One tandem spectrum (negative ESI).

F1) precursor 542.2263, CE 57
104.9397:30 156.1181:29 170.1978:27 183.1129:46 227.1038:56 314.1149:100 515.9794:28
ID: No confident match or formula. It comes off at 1.9 min.

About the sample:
Mass spectrometer: Thermo Q Exactive HF hybrid Orbitrap
Sample metadata: treatment: Buspironehydrochloride; material: bacterial growth medium; medium: Brain Heart Infusion; run type: medium control; dose: 20 µM; sample source: bacterial growth media
Project: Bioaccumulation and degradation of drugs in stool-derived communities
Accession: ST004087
